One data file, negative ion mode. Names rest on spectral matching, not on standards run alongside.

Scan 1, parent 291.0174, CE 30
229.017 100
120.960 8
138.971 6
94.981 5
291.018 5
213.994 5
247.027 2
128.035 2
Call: C10H11O8S-; most likely C10H12O8S as [M-H]-. No structure assigned. RT = 1.0 min.
Candidates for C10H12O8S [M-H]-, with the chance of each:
  COc1cc(C(O)C(C(=O)O)S(=O)(=O)O)ccc1O (in silico) (20%)
  none of these (80%)
Peak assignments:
  m/z 94.981 CH3O3S-
  m/z 120.960 C2HO4S-
  m/z 138.971 C2H3O5S-
  m/z 229.017 C9H9O5S-
  m/z 291.018 C10H11O8S- (precursor)

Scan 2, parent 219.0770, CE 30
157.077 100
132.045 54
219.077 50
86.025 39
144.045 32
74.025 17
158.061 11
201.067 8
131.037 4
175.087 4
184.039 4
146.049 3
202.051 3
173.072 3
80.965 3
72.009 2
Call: Composition C11H11N2O3-; not identified further. Class: Indoles and derivatives. RT = 1.0 min.
Peak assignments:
  m/z 74.025 C2H4NO2-
  m/z 86.025 C3H4NO2-
  m/z 132.045 C8H6NO-
  m/z 144.045 C9H6NO-
  m/z 157.077 C10H9N2-
  m/z 158.061 C10H8NO-
  m/z 175.087 C10H11N2O-
  m/z 201.067 C11H9N2O2-
  m/z 219.077 C11H11N2O3- (precursor)

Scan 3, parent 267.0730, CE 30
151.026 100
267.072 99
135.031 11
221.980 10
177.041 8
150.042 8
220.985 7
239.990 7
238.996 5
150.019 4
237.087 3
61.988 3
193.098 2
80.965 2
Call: C10H11N4O5-; most likely C10H12N4O5 as [M-H]-. No structure assigned. Class: Purine nucleosides. RT = 1.2 min.
Candidates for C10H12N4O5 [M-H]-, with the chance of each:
  O=c1[nH]c(=O)c2ncn(C3CC(O)C(CO)O3)c2[nH]1 (13%)
  xanthosine, O=c1nc(O)c2c(ncn2C2CC(O)C(CO)O2)[nH]1 (11%)
  O=c1[nH]c2ncn(C3CC(O)C(CO)O3)c(=O)c2[nH]1 (4%)
  none of these (72%)
Peak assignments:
  m/z 135.031 C5H3N4O-
  m/z 151.026 C5H3N4O2-
  m/z 177.041 C7H5N4O2-
  m/z 267.072 C10H11N4O5- (precursor)

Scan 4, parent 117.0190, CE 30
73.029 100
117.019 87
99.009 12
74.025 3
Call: Composition C4H5O4-; not identified further. RT = 1.1 min.
Peak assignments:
  m/z 73.029 C3H5O2-
  m/z 99.009 C4H3O3-
  m/z 117.019 C4H5O4- (precursor)

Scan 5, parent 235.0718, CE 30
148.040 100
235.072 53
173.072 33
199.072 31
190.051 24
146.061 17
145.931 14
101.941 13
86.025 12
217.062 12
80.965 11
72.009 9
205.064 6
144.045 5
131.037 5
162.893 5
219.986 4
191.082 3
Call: C11H11N2O4-; most likely C11H12N2O4 as [M-H]-. No structure assigned. RT = 1.1 min.
Candidates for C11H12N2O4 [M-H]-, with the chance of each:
  Formylkynurenine, NC(CC(=O)c1ccccc1NC=O)C(=O)O (35%)
  3-(3-hydroxy-2-oxo-2,3-dihydro-1H-indol-3-yl)-alanine, NC(CC1(O)C(=O)Nc2ccccc21)C(=O)O (24%)
  2-amino-3-(1-hydroxy-2-oxo-3H-indol-3-yl)propanoic acid, NC(CC1C(=O)N(O)c2ccccc21)C(=O)O (10%)
  O=C(O)C1CC2(O)c3ccccc3NC2(O)N1 (9%)
  O=C(O)C1CC2c3ccccc3N(O)C2(O)N1 (8%)
  none of these (14%)
Peak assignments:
  m/z 72.009 C2H2NO2-
  m/z 86.025 C3H4NO2-
  m/z 144.045 C9H6NO-
  m/z 146.061 C9H8NO-
  m/z 148.040 C8H6NO2-
  m/z 173.072 C10H9N2O-
  m/z 190.051 C10H8NO3-
  m/z 217.062 C11H9N2O3-
  m/z 235.072 C11H11N2O4- (precursor)

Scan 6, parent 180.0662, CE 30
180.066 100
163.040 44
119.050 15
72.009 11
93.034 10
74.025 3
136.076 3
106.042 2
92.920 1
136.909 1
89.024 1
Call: C9H11NO3, seen as [M-H]-. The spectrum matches Tyrosine, NC(Cc1ccc(O)cc1)C(=O)O (MSI level 2). Compound class: Organic acids and derivatives / Carboxylic acids and derivatives. RT = 1.1 min.
Peak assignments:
  m/z 72.009 C2H2NO2-
  m/z 74.025 C2H4NO2- glycinate
  m/z 93.034 C6H5O-
  m/z 119.050 C8H7O-
  m/z 136.076 C8H10NO-
  m/z 163.040 C9H7O3-
  m/z 180.066 C9H10NO3- (precursor)

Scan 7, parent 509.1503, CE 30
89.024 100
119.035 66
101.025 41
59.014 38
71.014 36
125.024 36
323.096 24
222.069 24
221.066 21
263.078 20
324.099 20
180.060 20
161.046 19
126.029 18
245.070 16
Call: Composition C20H29O15-; not identified further. RT = 1.2 min.
Peak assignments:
  m/z 59.014 C2H3O2-
  m/z 71.014 C3H3O2-
  m/z 89.024 C3H5O3-
  m/z 101.025 C4H5O3-
  m/z 119.035 C4H7O4-
  m/z 125.024 C6H5O3-
  m/z 161.046 C6H9O5-
  m/z 221.066 C8H13O7-
  m/z 222.069 C15H10O2-•
  m/z 324.099 C19H16O5-•

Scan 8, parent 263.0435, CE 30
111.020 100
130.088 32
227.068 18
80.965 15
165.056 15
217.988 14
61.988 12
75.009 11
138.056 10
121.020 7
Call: Composition C9H12ClN2O5-; not identified further. Class: Pyrimidine nucleosides. RT = 1.1 min.
Peak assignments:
  m/z 75.009 C2H3O3-
  m/z 111.020 C4H3N2O2-
  m/z 130.088 C6H12NO2-
  m/z 138.056 C7H8NO2-
  m/z 165.056 C9H9O3-

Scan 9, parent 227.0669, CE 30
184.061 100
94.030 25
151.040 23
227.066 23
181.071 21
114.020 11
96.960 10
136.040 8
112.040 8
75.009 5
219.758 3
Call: Composition C9H11N2O5-; not identified further. RT = 1.1 min.
Peak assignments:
  m/z 75.009 C2H3O3-
  m/z 94.030 C5H4NO-
  m/z 112.040 C5H6NO2-
  m/z 114.020 C4H4NO3-
  m/z 136.040 C7H6NO2-
  m/z 151.040 C8H7O3-
  m/z 184.061 C8H10NO4-
  m/z 227.066 C9H11N2O5- (precursor)

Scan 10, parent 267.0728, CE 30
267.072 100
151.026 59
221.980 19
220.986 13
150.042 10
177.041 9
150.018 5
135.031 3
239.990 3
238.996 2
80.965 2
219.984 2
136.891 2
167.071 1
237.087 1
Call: C10H11N4O5-; most likely C10H12N4O5 as [M-H]-. No structure assigned. Class: Purine nucleosides. RT = 1.1 min.
Candidates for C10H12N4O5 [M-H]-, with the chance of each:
  O=c1[nH]c2ncn(C3CC(O)C(CO)O3)c(=O)c2[nH]1 (13%)
  O=c1[nH]c(=O)c2ncn(C3CC(O)C(CO)O3)c2[nH]1 (9%)
  O=c1[nH]c2cn(C3CC(O)C(CO)O3)c(=O)nc2[nH]1 (5%)
  xanthosine, O=c1nc(O)c2c(ncn2C2CC(O)C(CO)O2)[nH]1 (4%)
  O=c1[nH]cnc2c1[nH]c(=O)n2C1CC(O)C(CO)O1 (4%)
  none of these (65%)
Peak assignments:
  m/z 135.031 C5H3N4O-
  m/z 151.026 C5H3N4O2-
  m/z 177.041 C7H5N4O2-
  m/z 267.072 C10H11N4O5- (precursor)

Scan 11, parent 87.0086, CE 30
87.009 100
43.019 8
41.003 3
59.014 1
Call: Composition C3H3O3-; not identified further. RT = 1.2 min.
Peak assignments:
  m/z 41.003 C2HO-
  m/z 43.019 C2H3O-
  m/z 59.014 C2H3O2-
  m/z 87.009 C3H3O3- (precursor)

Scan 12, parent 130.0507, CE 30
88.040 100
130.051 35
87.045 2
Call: C5H8NO3-; most likely C5H9NO3 as [M-H]-. No structure assigned. Class: Carboxylic acids and derivatives. RT = 1.2 min.
Candidates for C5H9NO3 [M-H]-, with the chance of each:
  N-acetylalanine, CC(=O)NC(C)C(=O)O (50%)
  N-Acetyl-beta-alanine, CC(=O)NCCC(=O)O (17%)
  none of these (33%)
Peak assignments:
  m/z 88.040 C3H6NO2-
  m/z 130.051 C5H8NO3- (precursor)

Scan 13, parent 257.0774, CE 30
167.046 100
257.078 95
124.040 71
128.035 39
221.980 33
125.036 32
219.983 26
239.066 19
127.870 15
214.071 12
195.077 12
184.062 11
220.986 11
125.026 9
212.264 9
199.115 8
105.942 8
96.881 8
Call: Composition C10H13N2O6-; not identified further. Class: Pyrimidine nucleosides. RT = 1.2 min.
Peak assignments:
  m/z 124.040 C6H6NO2-
  m/z 125.036 C5H5N2O2-
  m/z 128.035 C5H6NO3-
  m/z 167.046 C7H7N2O3-
  m/z 184.062 C8H10NO4-
  m/z 195.077 C9H11N2O3-
  m/z 214.071 C9H12NO5-
  m/z 239.066 C10H11N2O5-
  m/z 257.078 C10H13N2O6- (precursor)

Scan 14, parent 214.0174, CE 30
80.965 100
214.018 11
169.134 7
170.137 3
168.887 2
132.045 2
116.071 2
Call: C8H8NO4S-; most likely C8H9NO4S as [M-H]-. No structure assigned. RT = 1.2 min.
Peak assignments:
  m/z 80.965 HO3S-
  m/z 214.018 C8H8NO4S- (precursor)

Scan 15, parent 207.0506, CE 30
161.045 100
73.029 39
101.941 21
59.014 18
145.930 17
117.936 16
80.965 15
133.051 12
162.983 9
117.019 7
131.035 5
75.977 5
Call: Composition C7H11O7-; not identified further. RT = 1.0 min.
Peak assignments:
  m/z 59.014 C2H3O2-
  m/z 73.029 C3H5O2-
  m/z 117.019 C4H5O4-
  m/z 131.035 C5H7O4-
  m/z 133.051 C5H9O4-
  m/z 161.045 C6H9O5-

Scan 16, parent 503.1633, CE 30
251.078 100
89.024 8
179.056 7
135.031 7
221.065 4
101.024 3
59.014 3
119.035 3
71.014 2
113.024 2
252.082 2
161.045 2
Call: Composition C20H23N8O8-; not identified further. RT = 1.1 min.
Peak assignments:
  m/z 89.024 C3H5O3-
  m/z 135.031 C5H3N4O-
  m/z 251.078 C10H11N4O4-

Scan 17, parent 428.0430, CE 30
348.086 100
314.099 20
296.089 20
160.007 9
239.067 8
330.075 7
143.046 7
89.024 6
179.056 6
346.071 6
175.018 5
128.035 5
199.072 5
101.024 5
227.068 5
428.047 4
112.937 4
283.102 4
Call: C12H18N3O10S2-; most likely C12H19N3O10S2 as [M-H]-. No structure assigned. Class: Carboxylic acids and derivatives. RT = 1.1 min.
Candidates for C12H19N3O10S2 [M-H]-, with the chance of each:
  CC(=O)NC(CCC(=O)NC(CSS(=O)(=O)O)C(=O)NCC(=O)O)C(=O)O (in silico) (22%)
  none of these (78%)
Peak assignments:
  m/z 89.024 C3H5O3-
  m/z 101.024 C4H5O3-
  m/z 112.937 HO3S2-
  m/z 128.035 C5H6NO3-
  m/z 143.046 C5H7N2O3-
  m/z 160.007 C5H6NO3S-
  m/z 175.018 C5H7N2O3S-
  m/z 199.072 C8H11N2O4-
  m/z 314.099 C12H16N3O7-
  m/z 330.075 C12H16N3O6S-
  m/z 346.071 C12H16N3O7S-
  m/z 348.086 C12H18N3O7S-
  m/z 428.047 C12H18N3O10S2- (precursor)

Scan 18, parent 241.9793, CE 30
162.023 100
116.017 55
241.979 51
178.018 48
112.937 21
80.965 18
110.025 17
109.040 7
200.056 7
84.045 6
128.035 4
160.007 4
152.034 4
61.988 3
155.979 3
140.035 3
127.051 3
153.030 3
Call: C5H8NO6S2-; most likely C5H9NO6S2 as [M-H]-. No structure assigned. Class: Carboxylic acids and derivatives. RT = 1.0 min.
Candidates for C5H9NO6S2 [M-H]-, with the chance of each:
  CC(=O)NC(CSS(=O)(=O)O)C(=O)O (in silico) (22%)
  none of these (78%)
Peak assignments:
  m/z 80.965 HO3S-
  m/z 84.045 C4H6NO-
  m/z 110.025 C5H4NO2-
  m/z 112.937 HO3S2-
  m/z 116.017 C4H6NOS-
  m/z 128.035 C5H6NO3-
  m/z 162.023 C5H8NO3S-
  m/z 178.018 C5H8NO4S-
  m/z 241.979 C5H8NO6S2- (precursor)

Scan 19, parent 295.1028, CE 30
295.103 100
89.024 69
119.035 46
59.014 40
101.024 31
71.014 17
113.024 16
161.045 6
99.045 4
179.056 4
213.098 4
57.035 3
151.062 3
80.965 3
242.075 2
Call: Composition C11H19O9-; not identified further. RT = 1.1 min.
Peak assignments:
  m/z 57.035 C3H5O-
  m/z 59.014 C2H3O2-
  m/z 71.014 C3H3O2-
  m/z 89.024 C3H5O3-
  m/z 99.045 C5H7O2-
  m/z 101.024 C4H5O3-
  m/z 113.024 C5H5O3-
  m/z 119.035 C4H7O4-
  m/z 151.062 C5H11O5-
  m/z 161.045 C6H9O5-
  m/z 179.056 C6H11O6-
  m/z 213.098 C7H17O7-
  m/z 295.103 C11H19O9- (precursor)

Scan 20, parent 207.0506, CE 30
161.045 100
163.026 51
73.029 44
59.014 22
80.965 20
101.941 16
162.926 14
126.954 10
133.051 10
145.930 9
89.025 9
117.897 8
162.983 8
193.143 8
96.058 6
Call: Composition C7H11O7-; not identified further. RT = 1.1 min.
Peak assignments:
  m/z 59.014 C2H3O2-
  m/z 73.029 C3H5O2-
  m/z 89.025 C3H5O3-
  m/z 133.051 C5H9O4-
  m/z 161.045 C6H9O5-

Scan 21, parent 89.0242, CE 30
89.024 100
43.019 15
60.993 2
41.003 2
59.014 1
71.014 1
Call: Composition C3H5O3-; not identified further. Possibly formed in the source. RT = 1.1 min.
Peak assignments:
  m/z 41.003 C2HO-
  m/z 43.019 C2H3O-
  m/z 59.014 C2H3O2-
  m/z 60.993 CHO3-
  m/z 71.014 C3H3O2-
  m/z 89.024 C3H5O3- (precursor)

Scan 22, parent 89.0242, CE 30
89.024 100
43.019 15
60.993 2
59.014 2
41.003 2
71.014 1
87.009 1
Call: Composition C3H5O3-; not identified further. Possibly formed in the source. RT = 1.2 min.
Peak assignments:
  m/z 41.003 C2HO-
  m/z 43.019 C2H3O-
  m/z 59.014 C2H3O2-
  m/z 60.993 CHO3-
  m/z 71.014 C3H3O2-
  m/z 89.024 C3H5O3- (precursor)

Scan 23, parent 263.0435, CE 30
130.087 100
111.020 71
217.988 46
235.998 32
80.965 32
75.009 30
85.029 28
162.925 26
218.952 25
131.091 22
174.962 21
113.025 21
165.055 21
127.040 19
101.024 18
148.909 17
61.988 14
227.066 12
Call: Composition C9H12ClN2O5-; not identified further. Class: Pyrimidine nucleosides. RT = 1.2 min.
Peak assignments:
  m/z 75.009 C2H3O3-
  m/z 85.029 C4H5O2-
  m/z 101.024 C4H5O3-
  m/z 111.020 C4H3N2O2-
  m/z 127.040 C6H7O3-
  m/z 130.087 C6H12NO2-
  m/z 165.055 C9H9O3-
  m/z 227.066 C9H11N2O5-

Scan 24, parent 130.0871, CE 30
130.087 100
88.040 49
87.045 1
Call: Composition C6H12NO2-; not identified further. Class: Carboxylic acids and derivatives. RT = 1.2 min.
Peak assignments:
  m/z 88.040 C3H6NO2-
  m/z 130.087 C6H12NO2- (precursor)

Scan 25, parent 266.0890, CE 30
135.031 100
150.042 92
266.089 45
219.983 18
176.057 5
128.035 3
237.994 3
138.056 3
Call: Composition C10H12N5O4-; not identified further. RT = 1.0 min.
Peak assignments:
  m/z 135.031 C5H3N4O-
  m/z 150.042 C5H4N5O-
  m/z 176.057 C7H6N5O-
  m/z 266.089 C10H12N5O4- (precursor)

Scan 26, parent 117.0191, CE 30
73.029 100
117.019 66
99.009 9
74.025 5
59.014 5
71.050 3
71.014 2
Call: Composition C4H5O4-; not identified further. RT = 1.2 min.
Peak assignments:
  m/z 59.014 C2H3O2-
  m/z 73.029 C3H5O2-
  m/z 99.009 C4H3O3-
  m/z 117.019 C4H5O4- (precursor)

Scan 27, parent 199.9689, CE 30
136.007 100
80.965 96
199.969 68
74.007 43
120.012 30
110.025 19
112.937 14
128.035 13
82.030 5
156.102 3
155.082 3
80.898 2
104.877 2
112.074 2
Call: [M-H]-, C3H7NO5S2, NC(CSS(=O)(=O)O)C(=O)O, Cysteine-S-sulfate [level 2]. (Carboxylic acids and derivatives). RT = 1.0 min.
Peak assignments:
  m/z 74.007 C2H4NS-
  m/z 80.965 HO3S-
  m/z 112.937 HO3S2-
  m/z 120.012 C3H6NO2S-
  m/z 136.007 C3H6NO3S-
  m/z 199.969 C3H6NO5S2- (precursor)

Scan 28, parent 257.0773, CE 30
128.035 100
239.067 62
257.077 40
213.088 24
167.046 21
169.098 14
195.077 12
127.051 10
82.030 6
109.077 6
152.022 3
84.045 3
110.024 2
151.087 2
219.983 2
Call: Composition C10H13N2O6-; not identified further. RT = 1.1 min.
Peak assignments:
  m/z 82.030 C4H4NO-
  m/z 109.077 C6H9N2-
  m/z 127.051 C5H7N2O2-
  m/z 128.035 C5H6NO3-
  m/z 167.046 C7H7N2O3-
  m/z 169.098 C8H13N2O2-
  m/z 195.077 C9H11N2O3-
  m/z 213.088 C9H13N2O4-
  m/z 239.067 C10H11N2O5-
  m/z 257.077 C10H13N2O6- (precursor)

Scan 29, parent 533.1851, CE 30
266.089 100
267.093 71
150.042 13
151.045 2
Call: Composition C20H25N10O8-; not identified further. Class: Purine nucleosides. RT = 1.1 min.
Peak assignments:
  m/z 150.042 C5H4N5O-
  m/z 266.089 C10H12N5O4-

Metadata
Source: Mus musculus
Acquired on: Thermo Orbitrap Exploris 120
Preparation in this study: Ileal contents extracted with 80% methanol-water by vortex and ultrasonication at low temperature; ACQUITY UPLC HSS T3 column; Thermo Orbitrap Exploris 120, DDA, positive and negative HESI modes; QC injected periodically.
Strain: C57BL/6J
Treatment: sodium fluoride (gavage)
Time: 8 weeks
Dose: 12 mg/kg
Extract: 80% methanol-water
Material: ileal contents
Dataset: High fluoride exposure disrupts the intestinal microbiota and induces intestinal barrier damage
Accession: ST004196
